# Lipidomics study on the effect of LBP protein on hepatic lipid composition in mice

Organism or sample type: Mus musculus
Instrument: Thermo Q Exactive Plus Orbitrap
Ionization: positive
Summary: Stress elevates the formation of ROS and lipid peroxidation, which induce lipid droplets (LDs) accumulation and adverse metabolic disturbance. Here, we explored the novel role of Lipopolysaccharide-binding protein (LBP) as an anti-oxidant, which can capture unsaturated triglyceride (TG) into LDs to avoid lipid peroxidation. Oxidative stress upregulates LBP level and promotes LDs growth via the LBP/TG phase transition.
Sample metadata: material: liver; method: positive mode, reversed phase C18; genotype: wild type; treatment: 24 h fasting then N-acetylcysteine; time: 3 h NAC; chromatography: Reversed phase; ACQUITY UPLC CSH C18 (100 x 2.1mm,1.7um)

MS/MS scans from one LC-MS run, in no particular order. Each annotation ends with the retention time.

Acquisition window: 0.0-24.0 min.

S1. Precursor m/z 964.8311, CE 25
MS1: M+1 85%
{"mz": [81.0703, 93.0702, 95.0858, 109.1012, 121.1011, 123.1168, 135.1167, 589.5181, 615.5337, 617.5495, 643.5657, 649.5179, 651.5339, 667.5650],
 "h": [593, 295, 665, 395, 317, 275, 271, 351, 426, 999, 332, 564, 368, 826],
 "ion": ["C6H9+", "C7H9+", "C7H11+", "C8H13+", "C9H13+", "C9H15+", "C10H15+", "C38H69O4+", "C40H71O4+", "C40H73O4+", "C42H75O4+", "C43H69O4+", "C43H71O4+", "C44H75O4+"]}
Assignment: Lipid: TG 59:7 (C62H106O6, [M+NH4]+). Retention 1000 s.

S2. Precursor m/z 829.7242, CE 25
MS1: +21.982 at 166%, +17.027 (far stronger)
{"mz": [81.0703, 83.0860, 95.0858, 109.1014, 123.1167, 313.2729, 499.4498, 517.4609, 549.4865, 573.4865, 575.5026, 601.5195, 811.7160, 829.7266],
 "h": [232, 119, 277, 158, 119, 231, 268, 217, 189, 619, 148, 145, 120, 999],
 "ion": ["C6H9+", "C6H11+", "C7H11+", "C8H13+", "C9H15+", "", "C34H59O2+", "C34H61O3+", "C35H65O4+", "C37H65O4+", "C37H67O4+", "C39H69O4+", "C53H95O5+ (loss of H2O)", "precursor"]}
Assignment: C53H97O6+; most likely C53H96O6 as [M+H]+. No structure assigned. Class: Glycerolipids. Retention 974 s.

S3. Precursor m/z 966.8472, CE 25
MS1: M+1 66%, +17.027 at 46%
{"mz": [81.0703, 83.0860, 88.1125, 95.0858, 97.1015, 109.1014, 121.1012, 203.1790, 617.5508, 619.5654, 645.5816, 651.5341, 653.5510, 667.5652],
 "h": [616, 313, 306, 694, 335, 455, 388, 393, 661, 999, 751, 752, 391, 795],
 "ion": ["C6H9+", "C6H11+", "", "C7H11+", "C7H13+", "C8H13+", "C9H13+", "C15H23+", "C40H73O4+", "C40H75O4+", "C42H77O4+", "C43H71O4+", "C43H73O4+", "C44H75O4+"]}
Assignment: The ion is C62H112NO6+. Class: Glycerolipids. Retention 1017 s.

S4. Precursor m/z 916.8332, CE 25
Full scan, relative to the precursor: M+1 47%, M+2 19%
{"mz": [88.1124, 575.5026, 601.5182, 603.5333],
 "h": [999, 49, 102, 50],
 "ion": ["", "C37H67O4+", "C39H69O4+", "C39H71O4+"]}
Assignment: The ion is C58H110NO6+. Class: Glycerolipids. Retention 972 s.

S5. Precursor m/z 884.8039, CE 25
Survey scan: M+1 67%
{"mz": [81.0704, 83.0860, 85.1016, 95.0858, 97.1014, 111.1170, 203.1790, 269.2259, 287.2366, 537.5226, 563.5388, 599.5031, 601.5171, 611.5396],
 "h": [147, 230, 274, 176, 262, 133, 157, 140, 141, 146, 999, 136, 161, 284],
 "ion": ["C6H9+", "C6H11+", "C6H13+", "C7H11+", "C7H13+", "C8H15+", "C15H23+", "C20H29+", "C20H31O+", "", "C37H71O3+", "C39H67O4+", "", "C41H71O3+"]}
Assignment: Tentative composition C57H106NO5+. Retention 1017 s.

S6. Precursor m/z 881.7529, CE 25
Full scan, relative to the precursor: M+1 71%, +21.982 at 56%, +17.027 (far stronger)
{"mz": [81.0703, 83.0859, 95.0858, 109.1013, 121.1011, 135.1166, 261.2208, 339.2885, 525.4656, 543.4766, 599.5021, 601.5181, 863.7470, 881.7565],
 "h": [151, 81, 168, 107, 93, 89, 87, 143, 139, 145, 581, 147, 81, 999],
 "ion": ["C6H9+", "C6H11+", "C7H11+", "C8H13+", "C9H13+", "C10H15+", "C18H29O+", "C21H39O3+", "C36H61O2+", "C36H63O3+", "C39H67O4+", "C39H69O4+", "C57H99O5+ (loss of H2O)", "precursor"]}
Assignment: C57H101O6+; most likely C57H100O6 as [M+H]+. No structure assigned. Class: Glycerolipids. Retention 976 s.

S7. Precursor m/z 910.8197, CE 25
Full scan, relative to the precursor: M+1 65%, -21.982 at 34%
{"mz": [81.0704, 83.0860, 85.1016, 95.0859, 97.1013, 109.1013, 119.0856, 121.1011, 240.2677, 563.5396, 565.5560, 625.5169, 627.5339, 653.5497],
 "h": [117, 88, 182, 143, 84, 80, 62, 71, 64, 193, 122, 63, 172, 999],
 "ion": ["C6H9+", "C6H11+", "C6H13+", "C7H11+", "C7H13+", "C8H13+", "C9H11+", "C9H13+", "", "C37H71O3+", "C37H73O3+", "", "C41H71O4+", "C43H73O4+"]}
Assignment: Tentative composition C59H108NO5+. Retention 1024 s.

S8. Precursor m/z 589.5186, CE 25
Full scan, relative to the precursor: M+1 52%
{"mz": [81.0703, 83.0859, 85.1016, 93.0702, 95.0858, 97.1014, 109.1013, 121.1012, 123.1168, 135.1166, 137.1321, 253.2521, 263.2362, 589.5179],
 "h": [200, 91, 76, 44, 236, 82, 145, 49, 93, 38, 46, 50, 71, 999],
 "ion": ["C6H9+", "C6H11+", "C6H13+", "C7H9+", "C7H11+", "C7H13+", "C8H13+", "C9H13+", "C9H15+", "C10H15+", "C10H17+", "C17H33O+", "", "precursor"]}
Assignment: C38H69O4+; most likely C38H70O5 as [M+H-H2O]+. No structure assigned. Class: Glycerolipids. Retention 1005 s.

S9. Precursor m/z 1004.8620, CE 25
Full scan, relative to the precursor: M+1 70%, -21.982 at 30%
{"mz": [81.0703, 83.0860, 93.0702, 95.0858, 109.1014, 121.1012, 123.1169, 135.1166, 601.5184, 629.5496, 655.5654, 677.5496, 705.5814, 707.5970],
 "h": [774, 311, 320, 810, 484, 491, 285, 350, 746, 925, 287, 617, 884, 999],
 "ion": ["C6H9+", "C6H11+", "C7H9+", "C7H11+", "C8H13+", "C9H13+", "C9H15+", "C10H15+", "C39H69O4+", "C41H73O4+", "C43H75O4+", "C45H73O4+", "C47H77O4+", "C47H79O4+"]}
Assignment: Lipid: TG 62:8 (C65H110O6, [M+NH4]+). Retention 1006 s.

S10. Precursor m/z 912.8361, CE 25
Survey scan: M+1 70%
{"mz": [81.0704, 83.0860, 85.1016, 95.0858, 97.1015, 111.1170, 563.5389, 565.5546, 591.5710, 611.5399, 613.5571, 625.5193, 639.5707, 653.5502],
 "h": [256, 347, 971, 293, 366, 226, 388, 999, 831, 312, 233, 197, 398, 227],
 "ion": ["C6H9+", "C6H11+", "C6H13+", "C7H11+", "C7H13+", "C8H15+", "C37H71O3+", "C37H73O3+", "C39H75O3+", "C41H71O3+", "C41H73O3+", "", "C43H75O3+", ""]}
Assignment: Tentative composition C59H110NO5+. Retention 1031 s.

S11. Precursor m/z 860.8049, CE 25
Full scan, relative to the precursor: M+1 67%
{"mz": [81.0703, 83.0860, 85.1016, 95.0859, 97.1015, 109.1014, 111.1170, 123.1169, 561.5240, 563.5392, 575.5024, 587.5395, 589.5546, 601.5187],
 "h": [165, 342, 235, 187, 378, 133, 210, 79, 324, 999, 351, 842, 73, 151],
 "ion": ["C6H9+", "C6H11+", "C6H13+", "C7H11+", "C7H13+", "C8H13+", "C8H15+", "C9H15+", "C37H69O3+", "C37H71O3+", "C37H67O4+", "C39H71O3+", "C39H73O3+", ""]}
Assignment: C55H106NO5+; most likely C55H102O5 as [M+NH4]+. No structure assigned. Class: Glycerolipids. Retention 1022 s.

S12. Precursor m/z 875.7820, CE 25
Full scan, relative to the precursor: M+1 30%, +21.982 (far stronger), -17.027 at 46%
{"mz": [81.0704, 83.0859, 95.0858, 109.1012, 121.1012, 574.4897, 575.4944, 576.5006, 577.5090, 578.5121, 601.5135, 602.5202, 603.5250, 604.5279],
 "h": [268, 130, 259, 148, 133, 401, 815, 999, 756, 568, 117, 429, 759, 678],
 "ion": ["C6H9+", "C6H11+", "C7H11+", "C8H13+", "C9H13+", "", "C36H65NO4+•", "C36H66NO4+", "C36H67NO4+•", "", "C34H69N2O6+", "", "C38H69NO4+•", ""]}
Assignment: The ion is C54H103N2O6+. This ion alone may not settle the call. Retention 971 s.

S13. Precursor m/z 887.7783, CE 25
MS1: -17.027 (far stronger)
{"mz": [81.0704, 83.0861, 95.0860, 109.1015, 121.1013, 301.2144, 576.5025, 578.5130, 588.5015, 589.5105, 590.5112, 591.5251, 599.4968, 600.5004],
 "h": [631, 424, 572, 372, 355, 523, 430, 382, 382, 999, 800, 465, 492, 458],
 "ion": ["C6H9+", "C6H11+", "C7H11+", "C8H13+", "C9H13+", "", "C36H66NO4+", "C36H68NO4+", "C37H66NO4+", "C37H67NO4+•", "", "C37H69NO4+•", "", "C38H66NO4+"]}
Assignment: The ion is C55H103N2O6+. This ion alone may not settle the call. Retention 974 s.

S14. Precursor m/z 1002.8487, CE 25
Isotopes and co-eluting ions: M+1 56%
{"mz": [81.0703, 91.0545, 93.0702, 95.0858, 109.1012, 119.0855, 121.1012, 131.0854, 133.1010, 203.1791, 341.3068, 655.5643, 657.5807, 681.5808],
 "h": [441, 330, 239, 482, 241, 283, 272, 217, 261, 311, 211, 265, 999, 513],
 "ion": ["C6H9+", "C7H7+", "C7H9+", "C7H11+", "C8H13+", "C9H11+", "C9H13+", "C10H11+", "C10H13+", "C15H23+", "C21H41O3+", "", "C43H77O4+", "C45H77O4+"]}
Assignment: triacylglycerol; TG 62:9; C65H108O6; [M+NH4]+. Only the total of carbons and double bonds is known. Retention 1002 s.

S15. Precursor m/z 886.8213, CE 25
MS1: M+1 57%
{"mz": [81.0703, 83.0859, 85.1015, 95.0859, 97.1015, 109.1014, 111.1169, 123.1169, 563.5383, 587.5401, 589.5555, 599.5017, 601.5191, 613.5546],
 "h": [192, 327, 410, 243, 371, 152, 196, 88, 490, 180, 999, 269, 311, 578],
 "ion": ["C6H9+", "C6H11+", "C6H13+", "C7H11+", "C7H13+", "C8H13+", "C8H15+", "C9H15+", "", "C39H71O3+", "C39H73O3+", "", "C39H69O4+", "C41H73O3+"]}
Assignment: Tentative composition C57H108NO5+. Retention 1025 s.

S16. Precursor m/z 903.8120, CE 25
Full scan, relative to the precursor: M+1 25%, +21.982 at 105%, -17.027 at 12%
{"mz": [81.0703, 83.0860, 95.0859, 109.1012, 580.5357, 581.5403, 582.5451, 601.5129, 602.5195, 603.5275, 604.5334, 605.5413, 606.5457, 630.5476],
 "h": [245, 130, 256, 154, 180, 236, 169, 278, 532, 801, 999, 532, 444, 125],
 "ion": ["C6H9+", "C6H11+", "C7H11+", "C8H13+", "", "", "C36H72NO4+", "", "", "", "C38H70NO4+", "C38H71NO4+•", "C38H72NO4+", "C40H72NO4+"]}
Assignment: The ion is C56H107N2O6+. This ion alone may not settle the call. Retention 1007 s.

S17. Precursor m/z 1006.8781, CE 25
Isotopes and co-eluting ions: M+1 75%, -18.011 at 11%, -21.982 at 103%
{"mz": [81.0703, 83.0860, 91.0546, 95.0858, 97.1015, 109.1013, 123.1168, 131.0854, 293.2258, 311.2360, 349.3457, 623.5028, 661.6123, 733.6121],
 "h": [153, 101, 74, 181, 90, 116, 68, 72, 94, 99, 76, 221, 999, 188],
 "ion": ["C6H9+", "C6H11+", "C7H7+", "C7H11+", "C7H13+", "C8H13+", "C9H15+", "C10H11+", "C22H29+", "", "C24H45O+", "C41H67O4+", "C43H81O4+", "C49H81O4+"]}
Assignment: Tentative composition C65H116NO6+. Retention 1033 s.

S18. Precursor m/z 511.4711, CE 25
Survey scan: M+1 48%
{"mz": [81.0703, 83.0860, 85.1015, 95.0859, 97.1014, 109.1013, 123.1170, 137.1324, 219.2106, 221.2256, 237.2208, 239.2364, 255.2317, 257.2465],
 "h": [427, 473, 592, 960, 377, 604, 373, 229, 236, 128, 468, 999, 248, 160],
 "ion": ["C6H9+", "C6H11+", "C6H13+", "C7H11+", "C7H13+", "C8H13+", "C9H15+", "C10H17+", "C16H27+", "", "C16H29O+", "C16H31O+", "C16H31O2+", ""]}
Assignment: The ion is C32H63O4+. Retention 1024 s.

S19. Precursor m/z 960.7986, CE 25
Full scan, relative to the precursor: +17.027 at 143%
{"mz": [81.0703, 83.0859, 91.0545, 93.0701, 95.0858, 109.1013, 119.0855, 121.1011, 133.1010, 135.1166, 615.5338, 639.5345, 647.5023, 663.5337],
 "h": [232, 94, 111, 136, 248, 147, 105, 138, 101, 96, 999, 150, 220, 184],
 "ion": ["C6H9+", "C6H11+", "C7H7+", "C7H9+", "C7H11+", "C8H13+", "C9H11+", "C9H13+", "C10H13+", "C10H15+", "C40H71O4+", "C42H71O4+", "C43H67O4+", "C44H71O4+"]}
Assignment: Lipid: TG 59:9 (C62H102O6, [M+NH4]+). Retention 972 s.

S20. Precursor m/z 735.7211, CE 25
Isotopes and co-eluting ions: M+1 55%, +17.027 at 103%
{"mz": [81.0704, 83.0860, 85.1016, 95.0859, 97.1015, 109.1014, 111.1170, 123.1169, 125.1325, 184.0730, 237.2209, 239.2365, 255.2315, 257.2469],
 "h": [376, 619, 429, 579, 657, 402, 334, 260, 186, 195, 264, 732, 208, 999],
 "ion": ["C6H9+", "C6H11+", "C6H13+", "C7H11+", "C7H13+", "C8H13+", "C8H15+", "C9H15+", "C9H17+", "", "C16H29O+", "C16H31O+", "C16H31O2+", "C16H33O2+"]}
Assignment: Tentative composition C48H95O4+. Retention 1017 s.

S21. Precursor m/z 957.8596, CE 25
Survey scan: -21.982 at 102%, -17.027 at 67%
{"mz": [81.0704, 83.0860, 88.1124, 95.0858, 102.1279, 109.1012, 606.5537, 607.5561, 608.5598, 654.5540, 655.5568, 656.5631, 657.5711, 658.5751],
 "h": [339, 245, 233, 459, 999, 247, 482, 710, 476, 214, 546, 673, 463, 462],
 "ion": ["C6H9+", "C6H11+", "C5H14N+", "C7H11+", "C6H16N+", "C8H13+", "", "", "C38H74NO4+", "", "C42H73NO4+•", "C42H74NO4+", "C42H75NO4+•", ""]}
Assignment: The ion is C60H113N2O6+. This ion alone may not settle the call. Retention 1022 s.

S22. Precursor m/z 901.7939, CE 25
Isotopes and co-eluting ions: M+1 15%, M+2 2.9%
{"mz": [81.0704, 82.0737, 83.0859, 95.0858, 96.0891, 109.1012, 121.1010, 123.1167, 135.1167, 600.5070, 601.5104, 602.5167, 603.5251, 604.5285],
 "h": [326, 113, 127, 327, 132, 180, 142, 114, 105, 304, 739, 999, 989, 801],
 "ion": ["C6H9+", "", "C6H11+", "C7H11+", "", "C8H13+", "C9H13+", "C9H15+", "C10H15+", "", "C38H67NO4+•", "C38H68NO4+", "C38H69NO4+•", "C38H70NO4+"]}
Assignment: The ion is C56H105N2O6+. This ion alone may not settle the call. Retention 977 s.

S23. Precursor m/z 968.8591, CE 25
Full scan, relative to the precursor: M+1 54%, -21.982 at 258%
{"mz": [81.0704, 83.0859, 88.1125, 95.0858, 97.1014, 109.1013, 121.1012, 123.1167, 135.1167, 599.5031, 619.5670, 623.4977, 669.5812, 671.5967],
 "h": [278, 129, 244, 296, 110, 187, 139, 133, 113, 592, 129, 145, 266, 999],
 "ion": ["C6H9+", "C6H11+", "", "C7H11+", "C7H13+", "C8H13+", "C9H13+", "C9H15+", "C10H15+", "C39H67O4+", "C40H75O4+", "", "C44H77O4+", "C44H79O4+"]}
Assignment: The ion is C62H114NO6+. Class: Glycerolipids. Retention 1024 s.

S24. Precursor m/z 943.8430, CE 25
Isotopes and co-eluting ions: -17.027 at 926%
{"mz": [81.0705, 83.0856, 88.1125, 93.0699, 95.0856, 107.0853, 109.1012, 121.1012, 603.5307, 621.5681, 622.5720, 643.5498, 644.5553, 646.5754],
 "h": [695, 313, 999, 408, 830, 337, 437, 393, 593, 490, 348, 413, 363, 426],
 "ion": ["C6H9+", "C6H11+", "C5H14N+", "C7H9+", "C7H11+", "C8H11+", "C8H13+", "C9H13+", "C34H71N2O6+", "", "C43H74O2+•", "", "", "C41H76NO4+"]}
Assignment: The ion is C59H111N2O6+. This ion alone may not settle the call. Retention 1014 s.

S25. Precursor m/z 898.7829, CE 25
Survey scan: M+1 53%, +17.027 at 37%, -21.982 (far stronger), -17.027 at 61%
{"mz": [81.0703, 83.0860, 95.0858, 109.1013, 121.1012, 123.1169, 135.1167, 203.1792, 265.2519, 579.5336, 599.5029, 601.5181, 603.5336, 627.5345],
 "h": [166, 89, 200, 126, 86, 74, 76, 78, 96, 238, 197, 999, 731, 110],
 "ion": ["C6H9+", "C6H11+", "C7H11+", "C8H13+", "C9H13+", "C9H15+", "C10H15+", "C15H23+", "", "C37H71O4+", "C39H67O4+", "C39H69O4+", "C39H71O4+", "C41H71O4+"]}
Assignment: C57H104NO6+; most likely C57H100O6 as [M+NH4]+. No structure assigned. Class: Glycerolipids. Retention 1016 s.

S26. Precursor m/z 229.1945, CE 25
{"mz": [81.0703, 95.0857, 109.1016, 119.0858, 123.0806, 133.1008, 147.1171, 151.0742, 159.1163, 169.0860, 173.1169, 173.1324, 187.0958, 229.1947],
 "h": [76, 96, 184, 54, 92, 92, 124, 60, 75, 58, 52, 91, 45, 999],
 "ion": ["C6H9+", "C7H11+", "C8H13+", "C9H11+", "", "C10H13+ (loss of C7H12)", "C11H15+ (loss of C6H10)", "", "C12H15+ (loss of C5H10)", "", "", "C13H17+ (loss of C4H8)", "", "precursor"]}
Assignment: The ion is C17H25+. Retention 1028 s.

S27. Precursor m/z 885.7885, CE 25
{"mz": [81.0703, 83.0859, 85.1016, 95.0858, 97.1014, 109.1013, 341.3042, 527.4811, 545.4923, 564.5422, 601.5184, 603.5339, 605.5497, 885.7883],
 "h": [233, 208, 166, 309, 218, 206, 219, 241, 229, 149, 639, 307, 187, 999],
 "ion": ["C6H9+", "C6H11+", "C6H13+", "C7H11+", "C7H13+", "C8H13+", "C21H41O3+", "C36H63O2+", "C36H65O3+", "", "C39H69O4+", "C39H71O4+", "C39H73O4+", "precursor"]}
Assignment: C57H105O6+; most likely C57H104O6 as [M+H]+. No structure assigned. Class: Glycerolipids. Retention 1015 s.
